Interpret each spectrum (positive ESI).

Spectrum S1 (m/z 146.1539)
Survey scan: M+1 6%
+++ [> 33 %]: [72.0815 [C4H10N+ (C4H10O lost)] / 86.0971 [C5H12N+ (C3H8O lost)] / 104.1075 [C5H14NO+ (C3H6 lost)] / 146.1539 [C8H20NO+ precursor]]
++ [8–33 %]: [58.0661 [C3H8N+ (C5H12O lost)] / 100.1125 [C6H14N+ (C2H6O lost)] / 112.1124 [C7H14N+ (CH6O lost)] / 128.1070 / 129.1384]
+ [≤ 8 %]: [62.0609 [C2H8NO+ (C6H12 lost)] / 84.0812 [C5H10N+ (C3H10O lost)] / 90.0916 [C4H12NO+ (C4H8 lost)] / 107.8716 / 110.0968 / 128.1429 [C8H18N+ (H2O lost)]]
Interpretation: Likely formula C8H19NO ([M+H]+, ion C8H20NO+). Estimated probability 0.86. Observed at 93 s. Collision energy 30.

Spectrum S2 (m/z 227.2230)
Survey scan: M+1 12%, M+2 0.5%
+++ [> 33 %]: [84.0814 [C5H10N+] / 127.1232 [C7H15N2+] / 139.1230 [C8H15N2+ (C4H12N2 lost)] / 227.2225 [C12H27N4+ precursor]]
++ [8–33 %]: [82.0657 [C5H8N+] / 96.0811 [C6H10N+] / 141.1385 [C8H17N2+ (C4H10N2 lost)] / 143.1541 [C8H19N2+ (C4H8N2 lost)] / 144.0322 / 153.1389 [C9H17N2+ (C3H10N2 lost)] / 163.0632]
+ [≤ 8 %]: [58.0660 [C3H8N+] / 86.0971 [C5H12N+] / 121.0166 / 129.1384 / 162.0425 / 181.0736 / 198.1962]
Interpretation: Likely formula C12H26N4 ([M+H]+, ion C12H27N4+). Estimated probability 0.98. Observed at 75 s. Collision energy 30.
Chance of each structure for C12H26N4 [M+H]+: 1,5,9,13-tetrazacyclohexadec-13-ene, C1=NCCCNCCCNCCCNCC1 (28%); 2-[4-(1,3-diazinan-2-yl)butyl]-1,3-diazinane, C1CNC(CCCCC2NCCCN2)NC1 (6%); 1,4,8,11-tetrazabicyclo[6.6.2]hexadecane, C1CNCCN2CCCNCCN(C1)CC2 (5%); 1-[4-(1,3-diazinan-2-yl)butyl]-1,3-diazinane, C1CNC(CCCCN2CCCNC2)NC1 (3%); other (58%)

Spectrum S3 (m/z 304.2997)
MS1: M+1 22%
+++ [> 33 %]: [304.2997 [C21H38N+ precursor]]
++ [8–33 %]: [91.0548 [C7H7+] / 92.1025 / 212.2376 [C14H30N+ (C7H8 lost)]]
+ [≤ 8 %]: [53.0471 / 58.0659 [C3H8N+]]
Interpretation: Composition C21H38N+; not identified further. Likely class: Benzene and substituted derivatives. Estimated probability 1.00. Observed at 83 s. Collision energy 30.

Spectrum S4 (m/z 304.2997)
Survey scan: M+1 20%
+++ [> 33 %]: [91.0547 [C7H7+] / 304.2999 [C21H38N+ precursor]]
++ [8–33 %]: [58.0659 [C3H8N+] / 89.8641 / 92.1003 / 92.1053 / 212.2371 [C14H30N+ (C7H8 lost)] / 246.9718]
Interpretation: Composition C21H38N+; not identified further. Likely class: Benzene and substituted derivatives. Estimated probability 1.00. Observed at 92 s. Collision energy 30.

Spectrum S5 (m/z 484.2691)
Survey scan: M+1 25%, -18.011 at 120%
+++ [> 33 %]: [135.0802 [C9H11O+] / 209.1174 [C12H17O3+]]
++ [8–33 %]: [91.0549 [C7H7+] / 113.8855 / 115.9042 / 178.9272 / 442.7921]
Interpretation: Likely formula C28H34O6 ([M+NH4]+, ion C28H38NO6+). Likely class: Benzene and substituted derivatives. Estimated probability 0.96. Observed at 80 s. Collision energy 30.
Chance of each structure for C28H34O6 [M+NH4]+: CC(C)(c1ccc(OCC(O)CO)cc1)c1ccc(OCC(O)COCc2ccccc2)cc1 (in silico) (22%); other (78%)

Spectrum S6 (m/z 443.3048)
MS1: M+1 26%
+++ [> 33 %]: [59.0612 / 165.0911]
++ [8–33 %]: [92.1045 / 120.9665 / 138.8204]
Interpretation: Unknown. Observed at 86 s. Collision energy 30.

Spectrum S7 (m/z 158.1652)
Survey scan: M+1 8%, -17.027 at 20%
+++ [> 33 %]: [70.0659 [C4H8N+ (C4H12N2 lost)] / 72.0815 [C4H10N+ (C4H10N2 lost)] / 84.0813 [C5H10N+ (C3H10N2 lost)] / 89.1079 [C4H13N2+ (C4H7N lost)]]
++ [8–33 %]: [98.0967 [C6H12N+ (C2H8N2 lost)] / 98.9756 / 115.1233 [C6H15N2+ (C2H5N lost)] / 116.9723 / 116.9857 / 158.1650 [C8H20N3+ precursor]]
+ [≤ 8 %]: [58.0660 [C3H8N+] / 110.0965 / 125.9855 / 134.9959 / 140.1061 / 141.1385 [C8H17N2+ (NH3 lost)] / 152.9695]
Interpretation: Likely formula C8H19N3 ([M+H]+, ion C8H20N3+). Estimated probability 0.94. Observed at 86 s. Collision energy 30.
Chance of each structure for C8H19N3 [M+H]+: NCC=CCNCCCCN (in silico) (15%); CNCCCNCC=CCN (in silico) (3%); other (82%)

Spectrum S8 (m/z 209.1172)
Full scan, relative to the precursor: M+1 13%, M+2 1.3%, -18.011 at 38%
+++ [> 33 %]: [135.0804 [C9H11O+ (C3H6O2 lost)] / 149.0233]
++ [8–33 %]: [209.1158 [C12H17O3+ precursor]]
+ [≤ 8 %]: [107.0495 [C7H7O+] / 108.8910 / 170.0687]
Interpretation: Composition C12H17O3+; not identified further. May be an in-source fragment. Estimated probability 0.99. Observed at 73 s. Collision energy 30.

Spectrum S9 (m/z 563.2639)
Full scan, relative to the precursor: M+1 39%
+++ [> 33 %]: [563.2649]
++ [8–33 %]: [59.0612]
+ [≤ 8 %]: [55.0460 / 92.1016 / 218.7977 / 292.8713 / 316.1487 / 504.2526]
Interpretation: No confident match or formula. Observed at 80 s. Collision energy 30.

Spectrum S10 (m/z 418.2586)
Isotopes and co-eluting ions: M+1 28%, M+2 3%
+++ [> 33 %]: [135.0802 [C9H11O+] / 191.1065 [C12H15O2+] / 209.1172 [C12H17O3+]]
++ [8–33 %]: [92.1003 / 92.1050 / 117.0551 [C5H9O3+] / 123.0840 / 148.9559 / 251.1659 [C15H23O3+] / 364.1890]
+ [≤ 8 %]: [253.8139]
Interpretation: Likely formula C24H32O5 ([M+NH4]+, ion C24H36NO5+). Estimated probability 0.97. Observed at 79 s. Collision energy 30.
Chance of each structure for C24H32O5 [M+NH4]+: CCCOCC(O)COc1ccc(C(C)(C)c2ccc(OCC3CO3)cc2)cc1 (27%); CC(C)OCC(O)COc1ccc(C(C)(C)c2ccc(OCC3CO3)cc2)cc1 (in silico) (16%); other (57%)

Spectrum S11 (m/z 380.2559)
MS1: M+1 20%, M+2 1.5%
+++ [> 33 %]: [264.2682]
++ [8–33 %]: [82.0658 [C5H8N+] / 93.0703 [C7H9+] / 107.0858 [C8H11+] / 113.1333 / 121.1017 [C9H13+] / 125.0716]
Interpretation: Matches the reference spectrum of SPBP 18:1;O2: C18H38NO5P, ion [M+H]+. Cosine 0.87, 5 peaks. Observed at 84 s. Collision energy 30.

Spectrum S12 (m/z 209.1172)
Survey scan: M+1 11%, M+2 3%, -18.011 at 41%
+++ [> 33 %]: [135.0804 [C9H11O+ (C3H6O2 lost)] / 149.0233]
++ [8–33 %]: [209.1164 [C12H17O3+ precursor]]
+ [≤ 8 %]: [92.1008 / 107.0495]
Interpretation: Composition C12H17O3+; not identified further. May be an in-source fragment. Estimated probability 0.99. Observed at 82 s. Collision energy 30.

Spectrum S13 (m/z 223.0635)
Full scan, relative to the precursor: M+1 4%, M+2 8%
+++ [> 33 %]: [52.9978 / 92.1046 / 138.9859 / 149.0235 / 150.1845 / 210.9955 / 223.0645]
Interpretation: Unassigned. Observed at 91 s. Collision energy 30.

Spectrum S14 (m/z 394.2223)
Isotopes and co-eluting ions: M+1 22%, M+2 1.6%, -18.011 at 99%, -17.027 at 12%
+++ [> 33 %]: [135.0805 [C9H11O+] / 209.1173 [C12H17O3+ (piece *C(C)(C)c1ccc(OCC(O)CO)cc1)]]
++ [8–33 %]: [92.1043]
+ [≤ 8 %]: [377.2500]
Interpretation: Best structure, with high confidence: Bisphenol A bis(2,3-dihydroxypropyl) ether, CC(C)(c1ccc(OCC(O)CO)cc1)c1ccc(OCC(O)CO)cc1 (C21H28O6, [M+NH4]+). Estimated probability 0.93. Observed at 71 s. Collision energy 30.
Chance of each structure for C21H28O6 [M+NH4]+: Bisphenol A bis(2,3-dihydroxypropyl) ether, CC(C)(c1ccc(OCC(O)CO)cc1)c1ccc(OCC(O)CO)cc1 (93%); other (7%)

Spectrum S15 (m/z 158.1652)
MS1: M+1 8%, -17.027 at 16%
+++ [> 33 %]: [70.0659 [C4H8N+ (C4H12N2 lost)] / 72.0815 [C4H10N+ (C4H10N2 lost)] / 84.0814 [C5H10N+ (C3H10N2 lost)] / 89.1079 [C4H13N2+ (C4H7N lost)]]
++ [8–33 %]: [58.0659 [C3H8N+] / 98.0970 [C6H12N+ (C2H8N2 lost)] / 98.9760 / 115.1233 [C6H15N2+ (C2H5N lost)] / 116.9721 / 116.9858 / 158.1653 [C8H20N3+ precursor]]
+ [≤ 8 %]: [56.9657 / 57.9356 / 86.0969 / 110.0964 / 125.9849 / 134.9965 / 140.1068 / 141.1386 / 152.9694]
Interpretation: Likely formula C8H19N3 ([M+H]+, ion C8H20N3+). Estimated probability 0.94. Observed at 76 s. Collision energy 30.
Chance of each structure for C8H19N3 [M+H]+: NCC=CCNCCCCN (in silico) (15%); CNCCCNCC=CCN (in silico) (3%); other (82%)

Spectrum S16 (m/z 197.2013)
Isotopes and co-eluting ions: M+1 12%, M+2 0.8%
+++ [> 33 %]: [197.2012 [C12H25N2+ precursor]]
++ [8–33 %]: [71.0864 [C5H11+] / 98.0967 [C6H12N+ (C6H13N lost)] / 100.1126 [C6H14N+ (C6H11N lost)] / 127.1229 [C7H15N2+ (C5H10 lost)]]
+ [≤ 8 %]: [83.0861 [C6H11+] / 90.0917 / 92.1001 / 92.1061 / 98.9645 / 116.0875 / 125.9849 / 155.0041 / 177.1832]
Interpretation: Composition C12H25N2+; not identified further. Estimated probability 0.99. Observed at 89 s. Collision energy 30.

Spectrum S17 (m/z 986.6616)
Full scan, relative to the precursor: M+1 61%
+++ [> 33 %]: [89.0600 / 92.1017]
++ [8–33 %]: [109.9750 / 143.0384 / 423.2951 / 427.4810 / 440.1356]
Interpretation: Not annotated. Observed at 81 s. Collision energy 30.

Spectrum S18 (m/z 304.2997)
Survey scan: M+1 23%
+++ [> 33 %]: [91.0548 [C7H7+] / 304.2996 [C21H38N+ precursor]]
++ [8–33 %]: [58.0660 [C3H8N+] / 212.2371 [C14H30N+ (C7H8 lost)]]
+ [≤ 8 %]: [92.1045]
Interpretation: Benzododecinium, CCCCCCCCCCCC[N+](C)(C)Cc1ccccc1 or a close isomer (C21H38N, [M]+). Likely class: Benzene and substituted derivatives. Estimated probability 0.97. Observed at 74 s. Collision energy 30.
Chance of each structure for C21H38N [M]+: Benzododecinium, CCCCCCCCCCCC[N+](C)(C)Cc1ccccc1 (97%); other (3%)

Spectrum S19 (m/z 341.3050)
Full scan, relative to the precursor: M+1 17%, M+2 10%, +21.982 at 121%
+++ [> 33 %]: [57.0709 [C4H9+] / 71.0862 [C5H11+] / 81.0706 [C6H9+] / 83.0861 [C6H11+] / 92.1023 / 95.0862 [C7H11+] / 97.1017 [C7H13+] / 109.1012 [C8H13+] / 111.1174 [C8H15+] / 141.1275 [C9H17O+] / 245.2251 / 253.2524 / 299.2580 [C18H35O3+ (C3H6 lost)]]
Interpretation: Composition C21H41O3+; not identified further. Likely class: Fatty Acyls. May be an in-source fragment. Estimated probability 0.99. Observed at 87 s. Collision energy 30.

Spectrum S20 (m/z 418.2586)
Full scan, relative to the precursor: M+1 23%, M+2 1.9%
+++ [> 33 %]: [135.0804 [C9H11O+] / 191.1067 [C12H15O2+] / 209.1167]
++ [8–33 %]: [92.1015 / 104.9883 / 117.0547 [C5H9O3+] / 173.0959 [C12H13O+]]
+ [≤ 8 %]: [67.0823 / 161.0959 [C11H13O+] / 390.0920]
Interpretation: Likely formula C24H32O5 ([M+NH4]+, ion C24H36NO5+). Estimated probability 0.99. Observed at 88 s. Collision energy 30.
Chance of each structure for C24H32O5 [M+NH4]+: CCCOCC(O)COc1ccc(C(C)(C)c2ccc(OCC3CO3)cc2)cc1 (27%); CC(C)OCC(O)COc1ccc(C(C)(C)c2ccc(OCC3CO3)cc2)cc1 (in silico) (16%); other (57%)

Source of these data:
Organism: Homo sapiens
Instrument: Thermo Q Exactive Orbitrap
Study design: Human CD34+ derived erythroid cells were CRISPR edited to delete GLUT1 (SLC2A1) or given a non-targeting guide, then differentiated into reticulocytes. Metabolomics and lipidomics were run to find metabolic changes from GLUT1 absence.
Sample metadata: extract: MeOH:MeCN:H2O (5:3:2); material: cultured CD34+-derived reticulocytes; method: lipidomics, positive mode
Title: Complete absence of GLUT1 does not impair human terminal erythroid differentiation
